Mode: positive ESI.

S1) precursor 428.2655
67.0547(0.64) C5H7+; 69.0703(0.42) C5H9+
70.0655(0.66); 79.0546(0.35) C6H7+
81.0338(0.49) C5H5O+; 81.0702(0.76) C6H9+
84.0810(0.33); 86.0967(0.63)
91.0544(0.48) C7H7+; 93.0701(0.67) C7H9+
95.0493(0.42) C6H7O+; 95.0857(0.59) C7H11+
97.0652(0.35) C6H9O+; 105.0702(0.56) C8H9+
107.0495(0.32) C7H7O+; 107.0859(0.58) C8H11+
109.0652(0.37) C7H9O+; 109.1017(0.53) C8H13+
113.0601(0.35) C6H9O2+; 114.0666(0.37)
117.0704(0.45) C9H9+; 118.0867(1.00)
119.0861(0.45) C9H11+; 121.1016(0.39) C9H13+
123.0810(0.35) C8H11O+; 131.0862(0.43) C10H11+
133.1019(0.42) C10H13+; 135.0811(0.53) C9H11O+
143.0860(0.35) C11H11+; 145.1018(0.40) C11H13+
147.0811(0.32) C10H11O+; 149.0966(0.31) C10H13O+
159.1172(0.40) C12H15+; 163.0757(0.38) C10H11O2+
181.0864(0.32) C10H13O3+; 232.0645(0.43)
What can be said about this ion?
Ion formula C22H38NO7+; adduct and structure open. Estimated probability 1.00. Observed at 3.4 min.

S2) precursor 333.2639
55.0548(0.10) C4H7+; 67.0546(0.47) C5H7+
69.0703(0.23) C5H9+; 71.0495(0.08)
79.0545(0.11) C6H7+; 81.0701(0.92) C6H9+
83.0857(0.18) C6H11+; 85.0650(0.08)
93.0700(0.22) C7H9+; 95.0857(1.00) C7H11+
96.0890(0.09); 97.1013(0.15) C7H13+
105.0701(0.09) C8H9+; 107.0858(0.20) C8H11+
109.1015(0.63) C8H13+; 119.0859(0.10) C9H11+
121.1016(0.29) C9H13+; 123.1172(0.33) C9H15+
131.0860(0.10) C10H11+; 133.1017(0.14) C10H13+
135.1173(0.26) C10H15+; 137.1331(0.15) C10H17+
145.1017(0.09) C11H13+; 147.1173(0.17) C11H15+
149.1328(0.13) C11H17+; 159.1170(0.07) C12H15+
161.1327(0.18) C12H17+; 165.1277(0.07)
173.1329(0.10) C13H17+; 187.1488(0.07)
243.2110(0.15) C18H27+ (loss of H10O5); 261.2216(0.36) C18H29O+ (loss of H8O4)
262.2248(0.08); 279.2322(1.00) C18H31O2+ (loss of 3 H2O)
280.2355(0.22); 297.2427(0.10) C18H33O3+ (loss of 2 H2O)
What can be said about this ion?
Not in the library, but it fragments like 13,14-dihydro Prostaglandin F1-alpha (CCCCCC(O)CCC1C(O)CC(O)C1CCCCCCC(=O)O) offset by -26.0157 = -C2H2. (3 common, 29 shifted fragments) That gives C18H36O5 ([M+H]+). Probably C2H2 fewer; the site is not known. The scaffold is a hypothesis. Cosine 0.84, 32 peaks. Observed at 3.7 min.

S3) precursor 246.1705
67.0547(0.02); 69.0703(0.02)
81.0338(0.04); 81.0702(0.07) C6H9+
86.0967(0.05); 91.0545(0.03)
93.0701(0.02); 95.0858(0.02)
97.0650(0.03); 105.0703(0.06) C8H9+
107.0861(0.03); 109.0289(0.04)
119.0861(0.04); 121.1017(0.04) C9H13+
123.1174(0.07) C9H15+; 127.0396(0.05) C6H7O3+
133.1018(0.02); 147.1175(0.34) C11H15+ (loss of CH9NO4)
148.1208(0.04); 157.1016(0.05) C12H13+ (loss of H11NO4)
165.1279(0.19) C11H17O+ (loss of CH7NO3); 166.1312(0.03)
175.1124(0.07) C12H15O+ (loss of H9NO3); 193.1234(0.03)
211.1335(0.05) C12H19O3+ (loss of H2O + NH3); 229.1441(1.00) C12H21O4+ (loss of NH3)
230.1474(0.15)
What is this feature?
Ion formula C12H24NO4+; adduct and structure open. Likely class: Fatty Acyls. Estimated probability 1.00. Observed at 3.5 min.

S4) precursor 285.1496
67.0546(0.09) C5H7+; 69.0703(0.07) C5H9+
72.0813(0.06); 79.0546(0.08) C6H7+
81.0702(0.19) C6H9+; 84.0810(0.05)
85.0650(0.06) C5H9O+; 86.0967(0.11)
93.0701(0.10) C7H9+; 95.0858(0.17) C7H11+
105.0703(0.08) C8H9+; 107.0495(1.00) C7H7O+
107.0859(0.11) C8H11+; 108.0527(0.06)
109.1016(0.11) C8H13+; 119.0861(0.11) C9H11+
121.0653(0.13) C8H9O+; 121.1017(0.15) C9H13+
123.1174(0.08) C9H15+; 131.0861(0.06) C10H11+
133.0654(0.30) C9H9O+; 133.1017(0.10) C10H13+
135.0810(0.05) C9H11O+; 135.1172(0.06) C10H15+
145.1017(0.07) C11H13+; 147.0810(0.18) C10H11O+
147.1174(0.08) C11H15+; 159.0808(0.18) C11H11O+
159.1171(0.09) C12H15+; 173.0968(0.07) C12H13O+
225.0551(0.06); 229.0867(0.05) C14H13O3+ (loss of C4H8)
249.1491(0.05); 249.1856(0.06)
267.1384(0.09) C18H19O2+ (loss of H2O); 270.0528(0.17)
Which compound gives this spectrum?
Formula only (level 4): ion C18H21O3+; adduct uncertain. Observed at 3.1 min.

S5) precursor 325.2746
55.0548(0.24) C4H7+; 67.0547(0.27) C5H7+
69.0703(0.34) C5H9+; 81.0702(1.00) C6H9+
83.0494(0.33) C5H7O+; 83.0859(0.18) C6H11+
85.0651(0.18) C5H9O+; 93.0702(0.72) C7H9+
95.0858(0.74) C7H11+; 97.0651(0.25) C6H9O+
99.0807(0.16) C6H11O+; 105.0703(0.30) C8H9+
107.0495(0.55); 107.0859(0.50) C8H11+
109.0653(0.24); 109.1017(0.57) C8H13+
111.0809(0.21) C7H11O+; 119.0861(0.29) C9H11+
121.0653(0.17); 121.1018(0.39) C9H13+
123.0810(0.25); 123.1174(0.68) C9H15+
131.0861(0.19) C10H11+; 133.0655(0.18)
133.1019(0.40) C10H13+; 135.1175(0.33) C10H15+
137.1332(0.25) C10H17+; 145.1018(0.22) C11H13+
147.0811(0.19); 147.1175(0.23) C11H15+
149.0966(0.17); 149.1330(0.19) C11H17+
161.1328(0.16) C12H17+; 273.1855(0.20)
291.1961(0.51); 307.2640(0.20) C20H35O2+ (loss of H2O)
Annotation?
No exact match. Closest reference: FA 18:2;O ([M+H]+ 297.2424), shifted by +28.0313 (+C2H4). 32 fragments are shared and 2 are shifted. So [M+H]+ of C20H36O3. Treat the relationship as a lead only. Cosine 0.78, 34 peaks. Observed at 3.1 min.

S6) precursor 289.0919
55.0548(0.08) C4H7+; 67.0547(0.08) C5H7+
69.0703(0.13) C5H9+; 81.0338(0.23) C5H5O+
81.0702(0.23) C6H9+; 84.0811(0.09)
85.0287(0.08) C4H5O2+; 86.0967(0.07)
91.0545(0.07) C7H7+; 93.0701(0.17) C7H9+
95.0494(0.16) C6H7O+; 95.0858(0.19) C7H11+
97.1015(0.07) C7H13+; 99.0443(0.09) C5H7O2+
103.0393(0.26) C4H7O3+; 105.0702(0.13) C8H9+
107.0859(0.15) C8H11+; 109.0288(0.42) C6H5O2+
109.1016(0.16) C8H13+; 119.0862(0.09) C9H11+
121.1018(0.11) C9H13+; 123.1173(0.09) C9H15+
127.0396(1.00) C6H7O3+; 131.0862(0.07) C10H11+
133.1020(0.14) C10H13+; 135.1172(0.09)
147.1173(0.10); 149.1329(0.09)
159.1171(0.09); 166.0867(0.13)
169.0499(0.23) C8H9O4+; 173.1331(0.09)
195.1389(0.12); 213.1491(0.08)
235.1336(0.07); 237.1493(0.07)
What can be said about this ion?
Ion formula C12H17O8+; adduct and structure open. Estimated probability 0.97. Observed at 3.6 min.

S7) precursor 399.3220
58.0656(0.20) C3H8N+; 67.0546(0.15) C5H7+
69.0703(0.08) C5H9+; 70.0655(1.00) C4H8N+
72.0811(0.07) C4H10N+; 81.0701(0.24) C6H9+
86.0602(0.06) C4H8NO+; 86.0967(0.06) C5H12N+
87.0918(0.06) C4H11N2+; 88.0758(0.08) C4H10NO+
91.0544(0.07) C7H7+; 93.0700(0.10) C7H9+
95.0857(0.27) C7H11+; 105.0701(0.06) C8H9+
107.0858(0.11) C8H11+; 109.1015(0.16) C8H13+
119.0859(0.08) C9H11+; 121.1016(0.11) C9H13+
123.1172(0.09) C9H15+; 126.0918(0.07) C7H12NO+
133.1016(0.08) C10H13+; 135.1172(0.11) C10H15+
145.1017(0.06) C11H13+; 147.1174(0.06) C11H15+
149.1330(0.07) C11H17+; 159.1171(0.06) C12H15+
161.1327(0.06) C12H17+; 168.1022(0.18) C9H14NO2+
231.2112(0.08); 274.1443(0.06)
316.2642(0.13) C21H34NO+ (loss of CH9NO3); 334.2747(0.13) C21H36NO2+ (loss of CH7NO2)
363.3011(0.77) C22H39N2O2+ (loss of 2 H2O); 364.3048(0.21)
381.3120(0.30) C22H41N2O3+ (loss of H2O); 382.3160(0.08)
Best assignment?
Likely formula C22H42N2O4 ([M+H]+, ion C22H43N2O4+). Estimated probability 0.92. Observed at 3.9 min.

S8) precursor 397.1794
59.0497(0.57) C3H7O+; 70.0655(0.04) C4H8N+
72.0448(0.12) C3H6NO+; 72.0812(0.05) C4H10N+
74.0717(0.05); 78.0375(0.08) C2H8NS+
81.0702(0.06) C6H9+; 84.0811(0.07) C5H10N+
86.0967(0.06) C5H12N+; 88.0218(0.05) C3H6NS+
91.0544(0.34) C7H7+; 93.0701(0.04) C7H9+
95.0857(0.04) C7H11+; 99.0556(0.05) C4H7N2O+
102.0375(0.10) C4H8NS+; 103.0757(0.10) C5H11O2+
114.0376(0.09) C5H8NS+; 117.0915(0.06) C6H13O2+
120.0484(0.08) C4H10NOS+; 120.0813(0.20) C8H10N+
131.0645(0.09) C5H11N2S+; 131.0709(0.73) C6H11O3+
132.0484(0.13) C5H10NOS+; 142.0870(0.05) C7H12NO2+
148.0762(0.12) C9H10NO+; 149.0748(0.50) C5H13N2OS+
159.0590(0.11) C6H11N2OS+; 190.0871(1.00) C11H12NO2+
191.0905(0.13); 196.0802(0.04) C10H14NOS+
261.1276(0.04) C11H21N2O3S+; 267.1167(0.88) C13H19N2O2S+
268.1202(0.13); 379.1695(0.30) C19H27N2O4S+ (loss of H2O)
379.2450(0.05); 380.1723(0.08)
Annotation?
Likely formula C19H28N2O5S ([M+H]+, ion C19H29N2O5S+). Estimated probability 0.99. Observed at 3.3 min.
Candidates for C19H28N2O5S [M+H]+, with the chance of each: CC(C)(CO)C(O)C(=O)NCCC(=O)NCCSC(=O)Cc1ccccc1 (in silico): 0.21; not listed: 0.79

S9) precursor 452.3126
67.0547(0.02); 69.0703(0.02)
70.0655(0.02); 72.0812(0.02)
81.0702(0.03) C6H9+; 83.0607(0.05) C4H7N2+
83.0857(0.02); 84.0811(0.04) C5H10N+
85.0650(0.02); 86.0967(0.04) C5H12N+
93.0700(0.02); 95.0606(0.10) C5H7N2+
95.0857(0.03) C7H11+; 105.0703(0.02)
107.0859(0.03); 109.1016(0.03)
110.0717(0.76) C5H8N3+; 111.0557(0.02)
111.0751(0.03); 112.0874(0.08) C5H10N3+
119.0860(0.02); 120.0814(0.02)
121.0653(0.02); 121.1018(0.02)
123.0557(0.02); 131.0860(0.02)
133.1019(0.02); 145.1017(0.02)
147.1175(0.02); 156.0772(0.35) C6H10N3O2+
157.0804(0.02); 406.3073(0.19) C23H40N3O3+ (loss of CH2O2)
407.3122(0.05); 408.3231(0.02)
452.3130(1.00) C24H42N3O5+ precursor
What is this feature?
Likely formula C24H41N3O5 ([M+H]+, ion C24H42N3O5+). Likely class: Carboxylic acids and derivatives. Estimated probability 0.89. Observed at 3.4 min.
Candidates for C24H41N3O5 [M+H]+, with the chance of each: O=C(O)CCCCCCCCCCCCCCCCC(=O)NC(Cc1cnc[nH]1)C(=O)O (in silico): 0.09; O=C(CCCCCCCC1OC1CCCCCCCCO)NC(Cc1cnc[nH]1)C(=O)O (in silico): 0.05; not listed: 0.86

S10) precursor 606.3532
55.0548(0.05) C4H7+; 70.0656(0.16) C4H8N+
72.0812(1.00) C4H10N+; 73.0845(0.04)
84.0447(0.03); 84.0812(0.04)
86.0967(0.53) C5H12N+; 87.1001(0.03)
104.0531(0.02); 110.0717(0.03)
120.0813(0.68) C8H10N+; 121.0846(0.06)
129.1027(0.03); 132.1024(0.03)
136.0765(0.05) C8H10NO+; 180.1030(0.03)
183.1137(0.07) C9H15N2O2+; 185.1655(0.03)
186.1244(0.03); 187.1082(0.04)
201.1243(0.12) C9H17N2O3+; 213.1607(0.02)
215.1031(0.04); 219.1496(0.10) C13H19N2O+
229.1189(0.28) C10H17N2O4+; 230.1221(0.02)
233.1653(0.05) C14H21N2O+; 247.1446(0.07) C14H19N2O2+
279.1709(0.21) C15H23N2O3+; 280.1746(0.05)
282.1818(0.02); 300.1919(0.03)
328.1875(0.19) C15H26N3O5+; 329.1908(0.02)
359.1604(0.05) C19H23N2O5+; 447.2620(0.02)
What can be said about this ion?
Likely formula C30H47N5O8 ([M+H]+, ion C30H48N5O8+). Likely class: Polypeptides. Estimated probability 0.99. Observed at 3.1 min.

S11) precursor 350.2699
55.0548(0.37) C4H7+; 57.0705(0.29) C4H9+
60.0449(0.67) C2H6NO+; 67.0547(0.33) C5H7+
69.0703(0.58) C5H9+; 79.0546(0.30) C6H7+
81.0702(0.76) C6H9+; 82.0654(0.49) C5H8N+
83.0858(0.54) C6H11+; 91.0545(0.53) C7H7+
93.0701(1.00) C7H9+; 94.0654(0.57) C6H8N+
95.0494(0.25) C6H7O+; 95.0857(0.62) C7H11+
97.1015(0.66) C7H13+; 105.0702(0.51) C8H9+
107.0858(0.52) C8H11+; 109.0652(0.30) C7H9O+
109.1016(0.48) C8H13+; 119.0860(0.41) C9H11+
121.1017(0.35) C9H13+; 131.0862(0.39) C10H11+
133.1018(0.43) C10H13+; 135.1174(0.26) C10H15+
136.0764(0.30) C8H10NO+; 145.1017(0.33) C11H13+
147.1173(0.27) C11H15+; 152.1074(0.40) C9H14NO+
159.1171(0.26) C12H15+; 171.1173(0.28) C13H15+
181.1594(0.96) C12H21O+; 273.2220(0.27) C19H29O+ (loss of C2H7NO2)
290.2484(0.35) C19H32NO+ (loss of C2H4O2); 332.2591(0.26) C21H34NO2+ (loss of H2O)
333.2064(0.37); 350.2686(0.32) C21H36NO3+ precursor
What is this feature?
Ion formula C21H36NO3+; adduct and structure open. Estimated probability 1.00. Observed at 3.6 min.

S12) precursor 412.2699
67.0547(0.54) C5H7+; 69.0703(0.51) C5H9+
70.0655(0.36); 71.0495(0.32) C4H7O+
72.0812(0.29); 79.0545(0.69) C6H7+
81.0702(1.00) C6H9+; 83.0859(0.31) C6H11+
86.0967(0.42); 91.0545(0.69) C7H7+
93.0702(0.83) C7H9+; 95.0858(0.76) C7H11+
97.0651(0.38) C6H9O+; 105.0703(0.71) C8H9+
107.0858(0.74) C8H11+; 109.0652(0.46) C7H9O+
109.1016(0.59) C8H13+; 117.0703(0.41) C9H9+
119.0861(0.64) C9H11+; 121.1016(0.49) C9H13+
129.0704(0.38) C10H9+; 131.0863(0.50) C10H11+
133.1019(0.68) C10H13+; 135.0810(0.35) C9H11O+
137.0966(0.31) C9H13O+; 143.0862(0.52) C11H11+
145.1017(0.62) C11H13+; 147.0809(0.32) C10H11O+
147.1174(0.52) C11H15+; 155.0860(0.30) C12H11+
157.1016(0.44) C12H13+; 159.1171(0.36) C12H15+
169.1018(0.41) C13H13+; 171.1171(0.36) C13H15+
277.2165(0.39) C18H29O2+; 395.2947(0.34)
Best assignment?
Ion formula C22H38NO6+; adduct and structure open. Estimated probability 1.00. Observed at 3.6 min.

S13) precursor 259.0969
86.0966(0.02); 93.0700(0.02)
119.0496(0.05) C8H7O+; 121.0652(0.53) C8H9O+
122.0686(0.04); 137.0603(0.12) C8H9O2+
149.0601(1.00) C9H9O2+; 150.0634(0.10)
165.0550(0.21) C9H9O3+ (loss of C6H6O); 213.0916(0.06) C14H13O2+ (loss of CH2O2)
241.0863(0.03); 259.0969(0.07) C15H15O4+ precursor
Best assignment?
Ion formula C15H15O4+; adduct and structure open. Likely class: Stilbenes. Estimated probability 1.00. Observed at 3.8 min.

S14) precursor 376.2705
67.0547(0.44) C5H7+; 69.0704(0.49) C5H9+
71.0496(0.26) C4H7O+; 79.0546(0.37) C6H7+
81.0702(1.00) C6H9+; 84.0811(0.31)
91.0544(0.27) C7H7+; 93.0702(0.65) C7H9+
95.0494(0.43) C6H7O+; 95.0858(0.65) C7H11+
97.0651(0.44) C6H9O+; 97.1015(0.26) C7H13+
99.0807(0.49) C6H11O+; 105.0702(0.36) C8H9+
107.0859(0.64) C8H11+; 109.0653(0.55) C7H9O+
109.1016(0.55) C8H13+; 119.0861(0.51) C9H11+
121.1018(0.66) C9H13+; 123.0810(0.27) C8H11O+
123.1174(0.27) C9H15+; 125.0968(0.42) C8H13O+
131.0862(0.46) C10H11+; 133.1019(0.38) C10H13+
135.1175(0.35) C10H15+; 137.0969(0.44) C9H13O+
145.1018(0.36) C11H13+; 147.1175(0.50) C11H15+
149.0967(0.29) C10H13O+; 159.1172(0.35) C12H15+
173.1180(0.27) C9H17O3+; 193.1233(0.26) C12H17O2+
273.1855(0.33) C18H25O2+; 291.1963(0.45) C18H27O3+ (loss of CH11NO3)
305.2117(0.31) C19H29O3+ (loss of H9NO3); 323.2219(0.51) C19H31O4+ (loss of 2 H2O + NH3)
Identity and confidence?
Ion formula C19H38NO6+; adduct and structure open. Estimated probability 1.00. Observed at 3.4 min.

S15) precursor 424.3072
81.0702(0.16) C6H9+; 84.0810(0.13)
93.0701(0.16) C7H9+; 95.0858(0.24) C7H11+
105.0702(0.14) C8H9+; 107.0859(0.16) C8H11+
109.1015(0.14) C8H13+; 114.0667(0.25)
119.0861(0.14) C9H11+; 121.1016(0.17) C9H13+
126.0225(0.31); 131.0861(0.13) C10H11+
133.1018(0.15) C10H13+; 135.1174(0.13) C10H15+
143.0861(0.09) C11H11+; 145.1017(0.18) C11H13+
147.1175(0.20) C11H15+; 157.1016(0.18) C12H13+
159.1172(0.21) C12H15+; 161.1327(0.11) C12H17+
171.1171(0.12) C13H15+; 173.1329(0.13) C13H17+
185.1333(0.11) C14H17+; 197.1332(0.11) C15H17+
211.1488(0.12) C16H19+; 213.1647(0.12) C16H21+
227.1437(0.09) C16H19O+; 227.1797(0.22) C17H23+
307.2422(0.10) C23H31+; 325.2527(0.12) C23H33O+ (loss of CH9NO4)
335.2375(0.23) C24H31O+ (loss of H11NO4); 353.2482(0.94) C24H33O2+ (loss of H9NO3)
354.2516(0.14); 371.2589(1.00) C24H35O3+ (loss of 2 H2O + NH3)
372.2621(0.25); 389.2688(0.29) C24H37O4+ (loss of H2O + NH3)
What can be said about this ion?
Likely formula C24H38O5 ([M+NH4]+, ion C24H42NO5+). Likely class: Steroids and steroid derivatives. Estimated probability 1.00. Observed at 3.5 min.
Candidates for C24H38O5 [M+NH4]+, with the chance of each: 3-alpha-7-beta-12-keto, CC(CCC(=O)O)C1CCC2C3C(O)CC4CC(O)CCC4(C)C3CC(=O)C12C: 0.30; CC(CCC(=O)O)C1CCC2C3CCC4CC(O)CC(=O)C4(C)C3CC(O)C12C: 0.07; 3alpha,12beta-Dihydroxy-11-oxo-5beta-cholan-24-oic Acid, CC(CCC(=O)O)C1CCC2C3CCC4CC(O)CCC4(C)C3C(=O)C(O)C12C: 0.06; 3alpha,9alpha-Dihydroxy-11-oxo-5beta-cholan-24-oic Acid, CC(CCC(=O)O)C1CCC2C3CCC4CC(O)CCC4(C)C3(O)C(=O)CC12C: 0.05; CC(CCC(=O)O)C1CC(=O)C2C3CCC4CC(O)CCC4(C)C3CC(O)C12C: 0.05; not listed: 0.47

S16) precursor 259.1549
67.0547(0.21) C5H7+; 79.0546(0.10) C6H7+
81.0701(0.09) C6H9+; 83.0494(0.14) C5H7O+
84.0810(0.14); 86.0967(0.17)
91.0544(0.07) C7H7+; 93.0701(0.13) C7H9+
95.0857(0.14) C7H11+; 97.0650(0.09) C6H9O+
105.0703(0.10) C8H9+; 107.0495(0.10) C7H7O+
107.0858(0.10) C8H11+; 109.1016(0.22) C8H13+
111.0444(0.61) C6H7O2+; 111.0808(0.20) C7H11O+
119.0860(0.10) C9H11+; 121.1018(0.16) C9H13+
131.0861(0.10) C10H11+; 133.1017(0.08) C10H13+
135.1174(0.26) C10H15+; 145.1017(0.16) C11H13+
147.1176(0.13) C11H15+; 149.0967(0.08) C10H13O+
153.1278(0.43) C10H17O+; 163.1120(0.67) C11H15O+ (loss of C2H8O4)
172.9530(0.07); 173.0967(0.08) C12H13O+ (loss of CH10O4)
181.1229(0.75) C11H17O2+ (loss of C2H6O3); 182.1264(0.10)
191.1074(0.81) C12H15O2+ (loss of CH8O3); 192.1105(0.14)
209.1179(0.21) C12H17O3+ (loss of CH6O2); 227.1282(1.00) C12H19O4+ (loss of CH4O)
228.1318(0.14); 241.1437(0.09) C13H21O4+ (loss of H2O)
Identity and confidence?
Best formula C13H22O5 as [M+H]+; not identified further. Observed at 3.7 min.

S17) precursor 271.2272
55.0548(0.39) C4H7+; 57.0704(0.21) C4H9+
67.0546(0.38) C5H7+; 69.0703(1.00) C5H9+
79.0545(0.14) C6H7+; 81.0702(0.75) C6H9+
83.0858(0.78) C6H11+; 91.0544(0.12) C7H7+
93.0701(0.34) C7H9+; 95.0857(0.86) C7H11+
97.0650(0.16) C6H9O+; 97.1014(0.85) C7H13+
105.0702(0.17); 107.0859(0.31) C8H11+
109.1016(0.47) C8H13+; 111.1172(0.35) C8H15+
119.0860(0.26); 121.1017(0.55) C9H13+
123.1173(0.27) C9H15+; 133.1018(0.39)
135.1174(0.53) C10H15+; 137.0968(0.11) C9H13O+
137.1332(0.17) C10H17+; 139.1124(0.15) C9H15O+
147.1174(0.38); 149.1328(0.12) C11H17+
151.1121(0.13); 151.1485(0.11) C11H19+
153.1279(0.12) C10H17O+; 161.1328(0.28)
165.1279(0.14); 175.1487(0.15)
217.1955(0.56); 218.1988(0.11)
235.2061(0.33) C16H27O+ (loss of 2 H2O); 253.2165(0.17) C16H29O2+ (loss of H2O)
Which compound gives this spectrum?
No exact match. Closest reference: FA 16:1 ([M+H]+ 255.2319), shifted by +15.9949 (+O). 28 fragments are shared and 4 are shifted. That gives C16H30O3 ([M+H]+). Likely change: an extra oxygen (hydroxylated or oxidized form). Treat the relationship as a lead only. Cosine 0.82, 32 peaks. Observed at 3.9 min.

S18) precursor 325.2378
55.0548(0.35) C4H7+; 67.0547(0.47) C5H7+
69.0703(0.60) C5H9+; 79.0546(0.29) C6H7+
81.0702(1.00) C6H9+; 83.0495(0.47) C5H7O+
83.0858(0.36) C6H11+; 85.0651(0.25) C5H9O+
91.0544(0.29) C7H7+; 93.0702(0.61) C7H9+
95.0858(0.85) C7H11+; 97.0651(0.27) C6H9O+
97.1015(0.45) C7H13+; 99.0807(0.25) C6H11O+
105.0703(0.47) C8H9+; 107.0859(0.65) C8H11+
109.1016(0.59) C8H13+; 111.0808(0.32) C7H11O+
119.0861(0.45) C9H11+; 121.1017(0.48) C9H13+
123.0811(0.31) C8H11O+; 123.1174(0.39) C9H15+
125.0967(0.52) C8H13O+; 131.0862(0.30) C10H11+
133.1017(0.41) C10H13+; 135.1175(0.34) C10H15+
145.1018(0.29) C11H13+; 147.1176(0.32) C11H15+
159.1172(0.27) C12H15+; 161.1329(0.26) C12H17+
163.1120(0.28) C11H15O+; 289.2169(0.78) C19H29O2+ (loss of 2 H2O)
291.1962(0.26) C18H27O3+ (loss of CH6O); 295.0971(0.39)
307.2270(0.42) C19H31O3+ (loss of H2O); 308.2585(0.42)
What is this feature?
Ion formula C19H33O4+; adduct and structure open. Estimated probability 1.00. Observed at 3.4 min.

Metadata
Organism: Mus musculus
Mass spectrometer: Q-Exactive
Preparation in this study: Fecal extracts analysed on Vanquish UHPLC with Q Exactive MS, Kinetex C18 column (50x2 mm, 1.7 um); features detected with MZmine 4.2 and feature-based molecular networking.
Genotype: Apoe knockout
Material: feces
Dataset: ApoEKO IHC mousegut
